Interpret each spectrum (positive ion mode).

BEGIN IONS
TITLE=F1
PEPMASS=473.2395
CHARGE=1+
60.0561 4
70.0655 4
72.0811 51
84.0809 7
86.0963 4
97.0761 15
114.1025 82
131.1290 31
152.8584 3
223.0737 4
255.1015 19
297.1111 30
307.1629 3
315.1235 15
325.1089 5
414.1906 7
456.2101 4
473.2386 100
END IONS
C24H33N4O6+; most likely C24H32N4O6 as [M+H]+. No structure assigned. Confidence 0.93. Retention 3.1 min.
Peak formulas, by exact mass: 473.2386: precursor; 414.1906: C23H28NO6+; 315.1235: C18H19O5+; 297.1111: C18H17O4+; 255.1015: C16H15O3+; 131.1290: C5H15N4+; 114.1025: C5H12N3+; 97.0761: C5H9N2+; 86.0963: C5H12N+; 84.0809: C5H10N+; 72.0811: C4H10N+; 70.0655: C4H8N+

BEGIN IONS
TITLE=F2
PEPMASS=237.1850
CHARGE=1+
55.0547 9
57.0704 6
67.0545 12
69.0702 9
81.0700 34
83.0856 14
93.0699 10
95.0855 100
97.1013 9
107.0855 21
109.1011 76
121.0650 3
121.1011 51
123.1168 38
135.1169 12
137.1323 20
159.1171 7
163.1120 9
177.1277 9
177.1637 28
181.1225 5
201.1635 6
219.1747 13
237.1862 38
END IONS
The ion is C15H25O2+. Confidence 1.00. Retention 3.1 min.
Peak formulas, by exact mass: 237.1862: precursor; 219.1747: C15H23O+; 201.1635: C15H21+; 181.1225: C11H17O2+; 177.1637: C13H21+; 177.1277: C12H17O+; 163.1120: C11H15O+; 159.1171: C12H15+; 137.1323: C10H17+; 135.1169: C10H15+; 123.1168: C9H15+; 121.1011: C9H13+; 109.1011: C8H13+; 107.0855: C8H11+; 97.1013: C7H13+; 95.0855: C7H11+; 93.0699: C7H9+; 83.0856: C6H11+; 81.0700: C6H9+; 69.0702: C5H9+; 67.0545: C5H7+; 57.0704: C4H9+; 55.0547: C4H7+

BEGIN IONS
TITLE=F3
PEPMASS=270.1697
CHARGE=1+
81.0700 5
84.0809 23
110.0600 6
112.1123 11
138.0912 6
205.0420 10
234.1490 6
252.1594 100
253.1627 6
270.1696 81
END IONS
The ion is C14H24NO4+. Confidence 1.00. Retention 3.1 min.
Peak formulas, by exact mass: 270.1696: precursor; 252.1594: C14H22NO3+; 234.1490: C14H20NO2+; 138.0912: C8H12NO+; 112.1123: C7H14N+; 110.0600: C6H8NO+; 84.0809: C5H10N+; 81.0700: C6H9+
Ranked candidates for C14H23NO4 [M+H]+: O=C(O)CCCCCCCC(=O)C=CC=NCCO (14%); CCCCCCCC(O)=C1C(=O)C(CCO)N=C1O (in silico) (3%); other (83%)

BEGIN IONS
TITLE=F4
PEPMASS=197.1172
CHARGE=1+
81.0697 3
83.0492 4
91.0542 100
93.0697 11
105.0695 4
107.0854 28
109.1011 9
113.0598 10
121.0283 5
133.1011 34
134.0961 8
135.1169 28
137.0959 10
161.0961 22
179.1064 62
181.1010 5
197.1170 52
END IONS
Level 3: C11H16O3 | [M+H]+ | Loliolide or isomer | CC1(C)CC(O)CC2(C)OC(=O)C=C12. Compound class: Organoheterocyclic compounds / Benzofurans. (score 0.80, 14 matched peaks). Retention 3.0 min.
Peak formulas, by exact mass: 197.1170: precursor; 179.1064: C11H15O2+; 161.0961: C11H13O+; 137.0959: C9H13O+; 135.1169: C10H15+; 133.1011: C10H13+; 113.0598: C6H9O2+; 109.1011: C8H13+; 107.0854: C8H11+; 105.0695: C8H9+; 93.0697: C7H9+; 91.0542: C7H7+; 83.0492: C5H7O+; 81.0697: C6H9+

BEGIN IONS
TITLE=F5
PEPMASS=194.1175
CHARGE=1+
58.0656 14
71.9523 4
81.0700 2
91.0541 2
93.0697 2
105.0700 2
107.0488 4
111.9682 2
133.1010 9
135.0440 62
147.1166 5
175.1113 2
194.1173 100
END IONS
The ion is C11H16NO2+. Confidence 1.00. Retention 3.2 min.
Peak formulas, by exact mass: 194.1173: precursor; 135.0440: C8H7O2+; 133.1010: C10H13+; 107.0488: C7H7O+; 58.0656: C3H8N+
Ranked candidates for C11H16NO2 [M]+: (4-carboxyphenyl)methyl-trimethylazanium, C[N+](C)(C)Cc1ccc(C(=O)O)cc1 (30%); other (70%)

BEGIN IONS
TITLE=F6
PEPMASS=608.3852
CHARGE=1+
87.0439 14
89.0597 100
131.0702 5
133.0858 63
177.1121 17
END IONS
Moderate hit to HO-PEG13-OH, OCCOCCOCCOCCOCCOCCOCCOCCOCCOCCOCCOCCOCCO; C26H54O14 as [M+NH4]+. The formula is firmer than the structure. Retention 3.0 min.
Peak formulas, by exact mass: 177.1121: C8H17O4+; 133.0858: C6H13O3+; 89.0597: C4H9O2+; 87.0439: C4H7O2+

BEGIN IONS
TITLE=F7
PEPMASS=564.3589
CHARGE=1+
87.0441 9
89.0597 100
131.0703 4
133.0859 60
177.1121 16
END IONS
C24H50O13, seen as [M+NH4]+. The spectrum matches dodecaethylene glycol, OCCOCCOCCOCCOCCOCCOCCOCCOCCOCCOCCOCCO (MSI level 2). Compound class: Organic oxygen compounds > Organooxygen compounds. Retention 3.0 min.
Peak formulas, by exact mass: 177.1121: C8H17O4+ (*CCOCCOCCOCCO); 133.0859: C6H13O3+ (*CCOCCOCCO); 131.0703: C6H11O3+; 89.0597: C4H9O2+ (*CCOCCO); 87.0441: C4H7O2+

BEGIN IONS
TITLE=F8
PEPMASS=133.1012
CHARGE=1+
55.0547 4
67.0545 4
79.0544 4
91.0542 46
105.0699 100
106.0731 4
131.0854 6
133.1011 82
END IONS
The ion is C10H13+. Confidence 1.00. Retention 3.2 min.
Peak formulas, by exact mass: 133.1011: precursor; 105.0699: C8H9+; 91.0542: C7H7+; 79.0544: C6H7+; 67.0545: C5H7+

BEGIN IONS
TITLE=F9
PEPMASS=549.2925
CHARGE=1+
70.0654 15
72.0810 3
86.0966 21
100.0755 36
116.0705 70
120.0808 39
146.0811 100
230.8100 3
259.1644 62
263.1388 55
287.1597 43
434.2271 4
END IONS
C27H41N4O8+; most likely C27H40N4O8 as [M+H]+. No structure assigned. Likely class: Carboxylic acids and derivatives. Confidence 0.98. Retention 3.2 min.
Peak formulas, by exact mass: 434.2271: C22H32N3O6+; 287.1597: C13H23N2O5+; 263.1388: C14H19N2O3+; 259.1644: C12H23N2O4+; 146.0811: C6H12NO3+; 120.0808: C8H10N+; 116.0705: C5H10NO2+; 100.0755: C5H10NO+; 86.0966: C5H12N+; 70.0654: C4H8N+

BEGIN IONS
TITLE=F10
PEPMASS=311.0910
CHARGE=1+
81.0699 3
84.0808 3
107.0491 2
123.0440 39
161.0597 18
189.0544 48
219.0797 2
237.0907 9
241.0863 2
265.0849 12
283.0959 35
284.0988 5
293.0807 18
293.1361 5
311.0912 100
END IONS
The ion is C18H15O5+. Confidence 0.99. Retention 3.0 min.
Peak formulas, by exact mass: 311.0912: precursor; 293.0807: C18H13O4+; 283.0959: C17H15O4+; 265.0849: C17H13O3+; 237.0907: C16H13O2+; 189.0544: C11H9O3+; 161.0597: C10H9O2+; 123.0440: C7H7O2+; 81.0699: C6H9+

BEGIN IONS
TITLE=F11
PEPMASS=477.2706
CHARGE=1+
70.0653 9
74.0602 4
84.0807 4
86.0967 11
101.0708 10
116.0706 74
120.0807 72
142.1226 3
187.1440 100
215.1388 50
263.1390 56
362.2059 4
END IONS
C24H37N4O6+; most likely C24H36N4O6 as [M+H]+. No structure assigned. Confidence 0.99. Retention 3.1 min.
Peak formulas, by exact mass: 362.2059: C19H28N3O4+; 263.1390: C14H19N2O3+; 215.1388: C10H19N2O3+; 187.1440: C9H19N2O2+; 120.0807: C8H10N+; 116.0706: C5H10NO2+; 101.0708: C4H9N2O+; 86.0967: C5H12N+; 84.0807: C5H10N+; 70.0653: C4H8N+
Ranked candidates for C24H36N4O6 [M+H]+: CCC(C)C(NC(=O)C(N)C(C)O)C(=O)NC(Cc1ccccc1)C(=O)N1CCCC1C(=O)O (in silico) (19%); CC(C)CC(NC(=O)C(N)C(C)O)C(=O)NC(Cc1ccccc1)C(=O)N1CCCC1C(=O)O (in silico) (3%); other (78%)

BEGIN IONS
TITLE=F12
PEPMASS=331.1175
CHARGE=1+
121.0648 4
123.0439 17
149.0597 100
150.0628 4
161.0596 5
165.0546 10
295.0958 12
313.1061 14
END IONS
C18H19O6+; most likely C18H18O6 as [M+H]+. No structure assigned. Likely class: Furanoid lignans. Confidence 0.99. Retention 3.0 min.
Peak formulas, by exact mass: 313.1061: C18H17O5+; 295.0958: C18H15O4+; 165.0546: C9H9O3+; 161.0596: C10H9O2+; 149.0597: C9H9O2+; 123.0439: C7H7O2+
Ranked candidates for C18H18O6 [M+H]+: 3,4-bis[(3,4-dihydroxyphenyl)methyl]oxolan-2-one, O=C1OCC(Cc2ccc(O)c(O)c2)C1Cc1ccc(O)c(O)c1 (13%); O=C1OCC(Cc2cc(O)cc(O)c2)C1Cc1cc(O)cc(O)c1 (in silico) (6%); other (81%)

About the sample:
Source: Mus musculus
Acquired on: Q Exactive
Preparation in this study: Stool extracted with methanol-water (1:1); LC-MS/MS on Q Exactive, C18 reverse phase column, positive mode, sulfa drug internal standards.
Sleep: ad libitum
Extract: methanol-water (1:1)
Latitude and longitude as deposited: 42.06 N, 87.67 W
Treatment: MV
Time: surgery
Method: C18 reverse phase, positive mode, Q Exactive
Strain: C57BL/6N
Material: stool
Study: ONR Primary - Stool
Tags: sleep, GNPS, ONR, Stool, Metabolomics
